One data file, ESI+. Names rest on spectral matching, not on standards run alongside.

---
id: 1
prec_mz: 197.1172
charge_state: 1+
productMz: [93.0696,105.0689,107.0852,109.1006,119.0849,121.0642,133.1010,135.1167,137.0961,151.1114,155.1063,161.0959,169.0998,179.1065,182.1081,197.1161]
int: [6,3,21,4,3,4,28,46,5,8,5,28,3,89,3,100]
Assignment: [M+H]+, C11H16O3, CC1(C)CC(O)CC2(C)OC(=O)C=C12, Loliolide [level 2]. Retention 8.1 min.
Peak formulas, by exact mass: 93.0696 C7H9+ loss of C4H8O3; 105.0689 C8H9+ loss of C3H8O3; 107.0852 C8H11+ loss of C3H6O3; 109.1006 C8H13+ loss of C3H4O3; 119.0849 C9H11+ loss of C2H6O3; 121.0642 C8H9O+ loss of C3H8O2; 133.1010 C10H13+ loss of CH2O2 + H2O; 135.1167 C10H15+ loss of CH2O3; 137.0961 C9H13O+ loss of C2H4O2; 151.1114 C10H15O+ loss of CH2O2; 161.0959 C11H13O+ loss of 2 H2O; 179.1065 C11H15O2+ loss of H2O; 197.1161 C11H17O3+ precursor

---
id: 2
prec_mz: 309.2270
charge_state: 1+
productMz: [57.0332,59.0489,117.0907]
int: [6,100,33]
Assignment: Likely formula C15H32O6 ([M+H]+, ion C15H33O6+). Retention 8.3 min.
Ranked candidates for C15H32O6 [M+H]+: PPG (5), CC(O)COC(C)COC(C)COC(C)COC(C)CO (0.28); CC(O)COCC(C)OC(C)COCC(C)OC(C)CO (0.08); CC(O)COC(C)COCC(C)OCC(C)OCC(C)O (0.04); OCCCOCCCOCCCOCCCOCCCO (0.03); something else (0.57)
Peak formulas, by exact mass: 57.0332 C3H5O+; 59.0489 C3H7O+; 117.0907 C6H13O2+ loss of C9H20O4

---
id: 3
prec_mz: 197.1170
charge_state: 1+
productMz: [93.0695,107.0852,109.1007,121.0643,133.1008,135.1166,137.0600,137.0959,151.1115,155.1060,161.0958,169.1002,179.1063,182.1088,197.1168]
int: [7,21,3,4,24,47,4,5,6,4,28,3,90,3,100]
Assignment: Loliolide, C11H16O3, [M+H]+, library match (level 2). SMILES CC1(C)CC(O)CC2(C)OC(=O)C=C12. Retention 8.1 min.
Peak formulas, by exact mass: 93.0695 C7H9+ loss of C4H8O3; 107.0852 C8H11+ loss of C3H6O3; 109.1007 C8H13+ loss of C3H4O3; 121.0643 C8H9O+ loss of C3H8O2; 133.1008 C10H13+ loss of CH2O2 + H2O; 135.1166 C10H15+ loss of CH2O3; 137.0600 C8H9O2+ loss of C3H8O; 137.0959 C9H13O+ loss of C2H4O2; 151.1115 C10H15O+ loss of CH2O2; 161.0958 C11H13O+ loss of 2 H2O; 179.1063 C11H15O2+ loss of H2O; 197.1168 C11H17O3+ precursor

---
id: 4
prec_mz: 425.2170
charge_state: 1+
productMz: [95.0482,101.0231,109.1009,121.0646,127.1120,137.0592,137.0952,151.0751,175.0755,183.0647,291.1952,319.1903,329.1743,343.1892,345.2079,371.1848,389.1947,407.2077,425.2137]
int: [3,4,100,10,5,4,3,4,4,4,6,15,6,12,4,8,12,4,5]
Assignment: Ion formula C22H33O8+; adduct and structure open. Retention 8.1 min.
Peak formulas, by exact mass: 101.0231 C4H5O3+; 109.1009 C8H13+; 121.0646 C8H9O+; 127.1120 C8H15O+; 183.0647 C9H11O4+; 291.1952 C18H27O3+ loss of C4H6O5; 319.1903 C19H27O4+ loss of C3H6O4; 329.1743 C20H25O4+ loss of C2H8O4; 343.1892 C21H27O4+ loss of CH6O4; 371.1848 C22H27O5+ loss of 3 H2O; 389.1947 C22H29O6+ loss of 2 H2O; 425.2137 C22H33O8+ precursor

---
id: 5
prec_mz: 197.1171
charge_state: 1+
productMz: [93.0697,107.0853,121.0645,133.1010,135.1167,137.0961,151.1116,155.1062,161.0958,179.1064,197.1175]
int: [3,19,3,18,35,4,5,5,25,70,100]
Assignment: [M+H]+ of Loliolide (C11H16O3); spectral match. CC1(C)CC(O)CC2(C)OC(=O)C=C12 A positional isomer or stereoisomer could give the same spectrum. Retention 7.9 min.
Peak formulas, by exact mass: 93.0697 C7H9+ loss of C4H8O3; 107.0853 C8H11+ loss of C3H6O3; 121.0645 C8H9O+ loss of C3H8O2; 133.1010 C10H13+ loss of CH2O2 + H2O; 135.1167 C10H15+ loss of CH2O3; 137.0961 C9H13O+ loss of C2H4O2; 151.1116 C10H15O+ loss of CH2O2; 161.0958 C11H13O+ loss of 2 H2O; 179.1064 C11H15O2+ loss of H2O; 197.1175 C11H17O3+ precursor

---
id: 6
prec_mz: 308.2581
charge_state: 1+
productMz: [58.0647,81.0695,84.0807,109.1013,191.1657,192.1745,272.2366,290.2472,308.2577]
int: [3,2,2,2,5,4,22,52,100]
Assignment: Likely formula C19H33NO2 ([M+H]+, ion C19H34NO2+). Retention 7.9 min.
Peak formulas, by exact mass: 58.0647 C3H8N+; 81.0695 C6H9+; 192.1745 C13H22N+ loss of C6H12O2; 272.2366 C19H30N+ loss of 2 H2O; 290.2472 C19H32NO+ loss of H2O; 308.2577 C19H34NO2+ precursor

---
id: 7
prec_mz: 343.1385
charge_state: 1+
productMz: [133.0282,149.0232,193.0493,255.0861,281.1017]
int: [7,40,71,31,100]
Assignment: Likely formula C16H22O8 ([M+H]+, ion C16H23O8+). Retention 8.0 min.
Ranked candidates for C16H22O8 [M+H]+: bis[2-(2-hydroxyethoxy)ethyl] benzene-1,3-dicarboxylate, O=C(OCCOCCO)c1cccc(C(=O)OCCOCCO)c1 (0.11); bis[2-(2-hydroxyethoxy)ethyl] benzene-1,4-dicarboxylate, O=C(OCCOCCO)c1ccc(C(=O)OCCOCCO)cc1 (0.10); something else (0.79)
Peak formulas, by exact mass: 133.0282 C8H5O2+; 149.0232 C8H5O3+ loss of C8H18O5; 193.0493 C10H9O4+ loss of C6H14O4; 255.0861 C12H15O6+ loss of C4H8O2; 281.1017 C14H17O6+ loss of C2H6O2

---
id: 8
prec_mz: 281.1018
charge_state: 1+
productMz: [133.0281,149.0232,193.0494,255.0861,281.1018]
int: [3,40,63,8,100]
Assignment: Ion formula probably C14H17O6+. Retention 8.0 min.
Peak formulas, by exact mass: 133.0281 C8H5O2+ loss of C6H12O4; 149.0232 C8H5O3+ loss of C6H12O3; 193.0494 C10H9O4+ loss of C4H8O2; 255.0861 C12H15O6+ loss of C2H2; 281.1018 C14H17O6+ precursor

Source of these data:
Mass spectrometer: Q Exactive
Sample metadata: run type: blank
Study: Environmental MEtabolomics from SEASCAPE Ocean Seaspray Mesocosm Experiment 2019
